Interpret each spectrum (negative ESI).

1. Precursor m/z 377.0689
297.112 728 C18H17O4- (SO3 lost)
298.116 17
377.069 999 C18H17O7S- precursor
Annotation: C18H17O7S-; most likely C18H18O7S as [M-H]-. No structure assigned. (p = 0.96). RT = 252 s CE 30.

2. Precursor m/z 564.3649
131.082 23
156.923 39
174.088 26
521.358 999 C29H49N2O6- (HNCO lost)
522.362 59
547.337 53 C30H47N2O7- (NH3 lost)
564.365 722 C30H50N3O7- precursor
Annotation: C30H50N3O7-; most likely C30H51N3O7 as [M-H]-. No structure assigned. Likely class: Steroids and steroid derivatives. (p = 0.99). RT = 258 s CE 30.

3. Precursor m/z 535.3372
127.051 61 C5H7N2O2-
145.062 51 C5H9N2O3-
473.337 19 C28H45N2O4- (CH2O3 lost)
517.327 35 C29H45N2O6- (H2O lost)
535.337 999 C29H47N2O7- precursor
Annotation: [M-H]- of C29H48N2O7: Gln-CA, CC(CCC(=O)NC(CCC(N)=O)C(=O)O)C1CCC2C3C(O)CC4CC(O)CCC4(C)C3CC(O)C12C, or an isomer much like it. Likely class: Steroids and steroid derivatives. (p = 1.00). RT = 259 s CE 30.

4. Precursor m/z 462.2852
74.025 40 C2H4NO2-
418.295 7 C25H40NO4- (CO2 lost)
462.284 999 C26H40NO6- precursor
Annotation: C26H40NO6-; most likely C26H41NO6 as [M-H]-. No structure assigned. Likely class: Steroids and steroid derivatives. (p = 0.98). RT = 259 s CE 30.

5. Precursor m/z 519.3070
96.009 157 C4H2NO2-
114.019 43 C4H4NO3-
131.046 58 C4H7N2O3-
386.270 9 C24H36NO3- (C4H7NO4 lost)
404.280 94 C24H38NO4- (C4H5NO3 lost)
475.308 5
501.296 136 C28H41N2O6- (H2O lost)
502.299 6
519.305 999 C28H43N2O7- precursor
Annotation: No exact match. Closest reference: Asn-UDCA, CC(CCC(=O)NC(CC(N)=O)C(=O)O)C1CCC2C3C(O)CC4CC(O)CCC4(C)C3CCC12C ([M-H]- 505.3283), shifted by +13.9793 (+O -H2). So [M-H]- of C28H44N2O7. The scaffold is a hypothesis. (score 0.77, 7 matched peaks). RT = 248 s CE 30.

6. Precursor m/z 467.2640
80.965 44
385.237 246 C24H33O4- (CH6O4 lost)
403.248 97 C24H35O5- (CH2O2 + H2O lost)
421.258 999 C24H37O6- (CH2O2 lost)
422.261 30
Annotation: The ion is C25H39O8-. Likely class: Steroids and steroid derivatives. (p = 1.00). RT = 252 s CE 30.

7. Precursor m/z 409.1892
80.965 138 HO3S-
96.960 155 HO4S-
152.995 81
171.103 70 C9H15O3-
209.118 52 C12H17O3-
309.206 50 C18H29O4- (H4O4S lost)
327.217 300 C18H31O5- (H2O3S lost)
329.232 83 C18H33O5- (SO3 lost)
391.177 94
409.189 999 C18H33O8S- precursor
Annotation: C18H33O8S-; most likely C18H34O8S as [M-H]-. No structure assigned. Likely class: Fatty Acyls. (p = 0.99). RT = 254 s CE 30.

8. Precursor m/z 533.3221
127.051 82 C5H7N2O2-
145.062 61 C5H9N2O3-
471.322 22 C28H43N2O4- (CH2O3 lost)
489.333 5 C28H45N2O5- (CO2 lost)
515.312 32 C29H43N2O6- (H2O lost)
533.323 999 C29H45N2O7- precursor
Annotation: The ion is C29H45N2O7-. Likely class: Steroids and steroid derivatives. (p = 1.00). RT = 248 s CE 30.

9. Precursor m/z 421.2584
59.014 19 C2H3O2-
347.222 50 C21H31O4- (C3H6O2 lost)
361.239 8
385.237 188 C24H33O4- (2 H2O lost)
403.248 350 C24H35O5- (H2O lost)
404.254 7
421.258 999 C24H37O6- precursor
Annotation: The ion is C24H37O6-. (p = 0.99) May be an in-source fragment of scan 6. RT = 251 s CE 30.

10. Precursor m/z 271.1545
73.029 221 C3H5O2- (C11H18O3 lost)
197.118 999 C11H17O3- (C3H6O2 lost)
209.154 135 C13H21O2- (CH2O3 lost)
253.144 44 C14H21O4- (H2O lost)
271.154 549 C14H23O5- precursor
Annotation: The ion is C14H23O5-. (p = 1.00). RT = 254 s CE 30.

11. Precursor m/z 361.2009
189.091 6 C12H13O2- (C9H16O3 lost)
315.196 9 C20H27O3- (CH2O2 lost)
361.200 999 C21H29O5- precursor
Annotation: The ion is C21H29O5-. Likely class: Prenol lipids. (p = 1.00). RT = 262 s CE 30.

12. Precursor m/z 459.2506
59.014 67 C2H3O2-
363.253 39
423.274 999 C24H39O6- (HCl lost)
424.277 31
Annotation: C24H40ClO6-; most likely C24H40O6 as [M+Cl]-. No structure assigned. Likely class: Steroids and steroid derivatives. (p = 0.94). RT = 249 s CE 30.
Structure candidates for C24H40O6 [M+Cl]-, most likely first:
  CC(CCC(=O)O)C1CCC2C3C(O)C(O)C4CC(O)CCC4(C)C3CC(O)C12C, p=0.30
  CC(C(O)CC(=O)O)C1CCC2C3C(O)CC4CC(O)CCC4(C)C3CC(O)C12C, p=0.16
  1beta-Hydroxycholic acid, CC(CCC(=O)O)C1CCC2C3C(O)CC4CC(O)CC(O)C4(C)C3CC(O)C12C, p=0.03
  not listed, p=0.51

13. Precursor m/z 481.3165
71.014 40 C3H3O2-
80.965 15
89.024 90 C3H5O3-
96.960 16
389.266 13
433.295 34 C26H41O5- (CH4O2 lost)
436.270 27
451.306 66 C26H43O6- (CH2O lost)
463.304 34 C27H43O6- (H2O lost)
481.316 999 C27H45O7- precursor
Annotation: The ion is C27H45O7-. Likely class: Steroids and steroid derivatives. (p = 0.99). RT = 252 s CE 30.

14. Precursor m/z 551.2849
73.029 101 C3H5O2-
85.029 78 C4H5O2-
87.009 672 C3H3O3-
103.040 170 C4H7O3-
113.024 61 C5H5O3-
115.003 97 C4H3O4-
157.014 157 C6H5O5-
175.024 999 C6H7O6-
505.314 25
551.285 217 C29H43O10- precursor
Annotation: Best ion formula, uncertain: C29H43O10-. (p = 0.58). RT = 250 s CE 30.

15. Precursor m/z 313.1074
107.050 20 C7H7O-
121.066 15 C8H9O- (C10H8O4 lost)
123.045 147 C7H7O2- (C11H10O3 lost)
147.045 43 C9H7O2- (C9H10O3 lost)
165.054 23
205.050 79 C11H9O4- (C7H8O lost)
269.118 89 C17H17O3- (CO2 lost)
285.124 19
295.096 17 C18H15O4- (H2O lost)
313.108 999 C18H17O5- precursor
Annotation: The ion is C18H17O5-. (p = 1.00). RT = 248 s CE 30.

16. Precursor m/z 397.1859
71.014 199 C3H3O2-
85.029 999 C4H5O2-
87.009 810 C3H3O3-
111.009 300 C5H3O3-
113.024 565 C5H5O3-
129.019 285 C5H5O4-
139.003 224
157.014 621 C6H5O5-
239.165 234 C14H23O3- (C6H6O5 lost)
397.190 199 C20H29O8- precursor
Annotation: The ion is C20H29O8-. (p = 1.00). RT = 262 s CE 30.

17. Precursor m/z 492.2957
74.025 13 C2H4NO2-
104.035 38 C3H6NO3-
405.264 6
424.278 8
430.295 44 C26H40NO4- (CH2O3 lost)
444.274 6
462.285 250 C26H40NO6- (CH2O lost)
463.288 11
474.285 11 C27H40NO6- (H2O lost)
492.295 999 C27H42NO7- precursor
Annotation: C27H42NO7-; most likely C27H43NO7 as [M-H]-. No structure assigned. Likely class: Steroids and steroid derivatives. (p = 0.97). RT = 252 s CE 30.

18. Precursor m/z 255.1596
57.035 42 C3H5O- (C11H18O3 lost)
71.050 139 C4H7O- (C10H16O3 lost)
80.965 9
139.112 13 C9H15O- (C5H8O3 lost)
191.144 12 C13H19O- (CH2O2 + H2O lost)
193.159 39 C13H21O- (CH2O3 lost)
209.154 63 C13H21O2- (CH2O2 lost)
219.845 36
237.149 88 C14H21O3- (H2O lost)
255.159 999 C14H23O4- precursor
Annotation: The ion is C14H23O4-. (p = 1.00). RT = 253 s CE 30.

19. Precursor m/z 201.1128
139.112 680 C9H15O- (CH2O3 lost)
157.123 36 C9H17O2- (CO2 lost)
183.102 18
201.113 999 C10H17O4- precursor
Annotation: C10H17O4-; most likely C10H18O4 as [M-H]-. No structure assigned. Likely class: Fatty Acyls. (p = 1.00). RT = 250 s CE 30.

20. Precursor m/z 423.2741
59.014 22 C2H3O2-
363.252 9
405.262 7
423.273 999 C24H39O6- precursor
Annotation: The ion is C24H39O6-. Likely class: Steroids and steroid derivatives. Possibly formed in the source. (p = 1.00). RT = 253 s CE 30.

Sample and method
Organism: Mus musculus
MS platform: Thermo Orbitrap Exploris 120
Material: ileal contents
Strain: C57BL/6J
Dose: 0 mg/kg
Treatment: saline control (gavage)
Extract: 80% methanol-water
Time: 8 weeks
Study: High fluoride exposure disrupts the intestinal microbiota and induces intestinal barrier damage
